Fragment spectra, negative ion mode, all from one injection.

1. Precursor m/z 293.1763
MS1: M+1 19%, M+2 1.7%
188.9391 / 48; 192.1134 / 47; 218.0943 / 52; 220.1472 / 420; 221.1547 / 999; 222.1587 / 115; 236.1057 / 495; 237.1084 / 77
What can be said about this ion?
Ion formula C17H25O4-; adduct and structure open. tR 330 s.
Fragment ions: 220.1472: C14H20O2-•; 221.1547: C14H21O2-; 236.1057: C13H16O4-•

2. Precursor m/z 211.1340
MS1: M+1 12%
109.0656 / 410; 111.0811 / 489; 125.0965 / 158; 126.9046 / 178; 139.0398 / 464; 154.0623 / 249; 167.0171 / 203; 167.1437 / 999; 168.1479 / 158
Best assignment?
Ion C12H19O3-, likely [M-H]- of C12H20O3; structure open. tR 407 s.
Fragment ions: 109.0656: C7H9O-; 111.0811: C7H11O-; 125.0965: C8H13O-; 139.0398: C7H7O3-; 167.1437: C11H19O-
Ranked candidates for C12H20O3 [M-H]-: 2-tert-butyl-5,5-dimethyl-4-oxohex-2-enoic acid, CC(C)(C)C(=O)C=C(C(=O)O)C(C)(C)C (6%); 3,3-bis(2-methylpropyl)oxolane-2,5-dione, CC(C)CC1(CC(C)C)CC(=O)OC1=O (6%); 3,5-ditert-butyl-5-hydroxyfuran-2-one, CC(C)(C)C1=CC(O)(C(C)(C)C)OC1=O (6%); 3,4-ditert-butyloxolane-2,5-dione, CC(C)(C)C1C(=O)OC(=O)C1C(C)(C)C (3%); none of these (79%)

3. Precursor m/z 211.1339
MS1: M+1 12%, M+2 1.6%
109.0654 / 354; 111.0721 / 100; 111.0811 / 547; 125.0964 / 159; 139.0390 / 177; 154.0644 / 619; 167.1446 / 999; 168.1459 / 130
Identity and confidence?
Ion C12H19O3-, likely [M-H]- of C12H20O3; structure open. tR 408 s.
Fragment ions: 109.0654: C7H9O-; 111.0811: C7H11O-; 125.0964: C8H13O-; 154.0644: C8H10O3-•; 167.1446: C11H19O-
Ranked candidates for C12H20O3 [M-H]-: 2-tert-butyl-5,5-dimethyl-4-oxohex-2-enoic acid, CC(C)(C)C(=O)C=C(C(=O)O)C(C)(C)C (6%); 3,3-bis(2-methylpropyl)oxolane-2,5-dione, CC(C)CC1(CC(C)C)CC(=O)OC1=O (6%); 3,5-ditert-butyl-5-hydroxyfuran-2-one, CC(C)(C)C1=CC(O)(C(C)(C)C)OC1=O (6%); 3,4-ditert-butyloxolane-2,5-dione, CC(C)(C)C1C(=O)OC(=O)C1C(C)(C)C (3%); none of these (79%)

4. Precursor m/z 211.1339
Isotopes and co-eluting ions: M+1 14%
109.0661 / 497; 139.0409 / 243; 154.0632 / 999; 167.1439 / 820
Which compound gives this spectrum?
Ion C12H19O3-, likely [M-H]- of C12H20O3; structure open. tR 411 s.
Fragment ions: 109.0661: C7H9O-; 139.0409: C7H7O3-; 154.0632: C8H10O3-•; 167.1439: C11H19O-
Ranked candidates for C12H20O3 [M-H]-: 2-tert-butyl-5,5-dimethyl-4-oxohex-2-enoic acid, CC(C)(C)C(=O)C=C(C(=O)O)C(C)(C)C (6%); 3,3-bis(2-methylpropyl)oxolane-2,5-dione, CC(C)CC1(CC(C)C)CC(=O)OC1=O (6%); 3,5-ditert-butyl-5-hydroxyfuran-2-one, CC(C)(C)C1=CC(O)(C(C)(C)C)OC1=O (6%); 3,4-ditert-butyloxolane-2,5-dione, CC(C)(C)C1C(=O)OC(=O)C1C(C)(C)C (3%); none of these (79%)

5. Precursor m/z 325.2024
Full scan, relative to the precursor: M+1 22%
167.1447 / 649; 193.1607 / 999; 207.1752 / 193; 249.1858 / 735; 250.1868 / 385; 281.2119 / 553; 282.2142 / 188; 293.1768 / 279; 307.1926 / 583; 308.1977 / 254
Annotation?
Ion C18H29O5-, likely [M-H]- of C18H30O5; structure open. tR 447 s.
Fragment ions: 167.1447: C11H19O-; 193.1607: C13H21O-; 207.1752: C14H23O-; 249.1858: C16H25O2-; 281.2119: C17H29O3-; 293.1768: C17H25O4-; 307.1926: C18H27O4-
Ranked candidates for C18H30O5 [M-H]-: COC(=O)CCCCCCCCCCC1(O)OC(=O)C(C)=C1C (26%); 11-(2-methoxy-3,4-dimethyl-5-oxofuran-2-yl)undecanoic acid, COC1(CCCCCCCCCCC(=O)O)OC(=O)C(C)=C1C (8%); none of these (66%)

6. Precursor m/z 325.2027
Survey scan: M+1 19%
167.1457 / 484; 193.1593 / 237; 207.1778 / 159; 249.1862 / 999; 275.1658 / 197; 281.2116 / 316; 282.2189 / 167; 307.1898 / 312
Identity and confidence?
Ion formula C18H29O5-; adduct and structure open. tR 448 s.
Fragment ions: 193.1593: C13H21O-; 249.1862: C16H25O2-; 275.1658: C17H23O3-; 281.2116: C17H29O3-

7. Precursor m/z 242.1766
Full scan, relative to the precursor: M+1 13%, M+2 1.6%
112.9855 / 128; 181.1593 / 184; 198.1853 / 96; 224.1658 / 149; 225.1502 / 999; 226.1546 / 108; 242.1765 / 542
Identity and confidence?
Ion C13H24NO3-, likely [M-H]- of C13H25NO3; structure open. Likely class: Fatty Acyls. tR 573 s.
Fragment ions: 181.1593: C12H21O-; 224.1658: C13H22NO2-; 225.1502: C13H21O3-; 242.1765: C13H24NO3- precursor
Ranked candidates for C13H25NO3 [M-H]-: 13-amino-13-oxotridecanoic acid, NC(=O)CCCCCCCCCCCC(=O)O (in silico) (18%); none of these (82%)

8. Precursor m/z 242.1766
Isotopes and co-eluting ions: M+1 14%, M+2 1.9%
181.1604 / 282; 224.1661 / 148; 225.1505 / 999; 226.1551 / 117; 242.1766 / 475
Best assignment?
Ion C13H24NO3-, likely [M-H]- of C13H25NO3; structure open. Likely class: Fatty Acyls. tR 575 s.
Fragment ions: 181.1604: C12H21O-; 224.1661: C13H22NO2-; 225.1505: C13H21O3-; 242.1766: C13H24NO3- precursor
Ranked candidates for C13H25NO3 [M-H]-: 13-amino-13-oxotridecanoic acid, NC(=O)CCCCCCCCCCCC(=O)O (in silico) (17%); none of these (83%)

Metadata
Source: Asparagopsis taxiformis
Instrument: Bruker timsTOF
Study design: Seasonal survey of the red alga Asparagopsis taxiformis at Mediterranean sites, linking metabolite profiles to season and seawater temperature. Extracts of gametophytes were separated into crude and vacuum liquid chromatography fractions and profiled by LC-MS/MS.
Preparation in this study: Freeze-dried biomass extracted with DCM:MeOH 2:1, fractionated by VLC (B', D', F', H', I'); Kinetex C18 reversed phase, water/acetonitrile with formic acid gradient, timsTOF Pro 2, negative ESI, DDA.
Run details: time: Summer; material: gametophyte thalli; sampling year: 2022; sample source: sample
Study: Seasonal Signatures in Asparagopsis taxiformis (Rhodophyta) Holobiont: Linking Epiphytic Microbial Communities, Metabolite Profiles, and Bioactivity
